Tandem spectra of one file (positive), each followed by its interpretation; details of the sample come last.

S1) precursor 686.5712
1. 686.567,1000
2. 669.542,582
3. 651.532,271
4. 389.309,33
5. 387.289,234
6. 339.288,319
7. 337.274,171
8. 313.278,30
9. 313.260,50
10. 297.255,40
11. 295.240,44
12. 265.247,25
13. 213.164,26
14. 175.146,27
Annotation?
Best ion formula, uncertain: C43H76NO5+. RT = 7.7 min.
Annotated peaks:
  213.164 C16H21+
  337.274 C21H37O3+
  339.288 C21H39O3+
  387.289 C25H39O3+
  389.309 C25H41O3+
  651.532 C43H71O4+ (H2O + NH3 lost)
  669.542 C43H73O5+ (NH3 lost)
  686.567 C43H76NO5+ precursor

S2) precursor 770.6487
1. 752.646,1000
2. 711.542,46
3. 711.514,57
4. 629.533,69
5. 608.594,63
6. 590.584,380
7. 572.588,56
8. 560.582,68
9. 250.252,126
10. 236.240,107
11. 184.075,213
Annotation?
Ion C45H88NO8+, likely [M+H]+ of C45H87NO8; structure open. RT = 7.7 min.
Annotated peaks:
  184.075 C12H10NO+
  250.252 C17H32N+
  590.584 C43H74+•
  629.533 C37H73O7+
  752.646 C45H86NO7+ (H2O lost)

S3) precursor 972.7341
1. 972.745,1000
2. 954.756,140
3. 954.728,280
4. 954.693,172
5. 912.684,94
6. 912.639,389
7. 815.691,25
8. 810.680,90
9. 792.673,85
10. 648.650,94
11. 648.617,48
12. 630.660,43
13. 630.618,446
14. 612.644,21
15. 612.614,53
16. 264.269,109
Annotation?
Ion C54H102NO13+, likely [M+H]+ of C54H101NO13; structure open. RT = 7.7 min.
Annotated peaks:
  264.269 C18H34N+
  612.644 C43H82N+
  630.618 C42H80NO2+
  630.660 C43H84NO+
  792.673 C48H90NO7+
  810.680 C48H92NO8+
  912.684 C51H94NO12+ (C3H8O lost)
  954.728 C54H100NO12+ (H2O lost)
  972.745 C54H102NO13+ precursor

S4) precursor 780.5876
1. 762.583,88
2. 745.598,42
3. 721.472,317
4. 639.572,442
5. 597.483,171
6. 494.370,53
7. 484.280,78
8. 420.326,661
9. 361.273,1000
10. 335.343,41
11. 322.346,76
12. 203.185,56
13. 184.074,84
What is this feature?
Ion formula C45H83NO7P+; adduct and structure open. Class: Glycerophospholipids. RT = 7.9 min.
Annotated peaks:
  184.074 C5H15NO4P+
  322.346 C22H44N+
  361.273 C23H37O3+
  597.483 C32H70O7P+
  639.572 C43H75O3+
  762.583 C45H81NO6P+ (H2O lost)

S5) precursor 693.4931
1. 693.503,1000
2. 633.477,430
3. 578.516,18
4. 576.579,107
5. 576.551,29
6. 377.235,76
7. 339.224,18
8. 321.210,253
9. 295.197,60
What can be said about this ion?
Unassigned. RT = 8.1 min

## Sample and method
Organism or sample type: Homo sapiens
Study design: Plasma from patients with treatment-resistant depression undergoing electroconvulsive therapy was profiled by untargeted LC-MS. Samples were taken before the first ECT treatment and about 3 weeks later, before the tenth treatment, to look for biomarkers of treatment response.
Run details: method: QTOF positive mode; material: blood plasma; clinical group: treatment-resistant depression; treatment: electroconvulsive therapy; time: about 3 weeks, before tenth ECT
Study: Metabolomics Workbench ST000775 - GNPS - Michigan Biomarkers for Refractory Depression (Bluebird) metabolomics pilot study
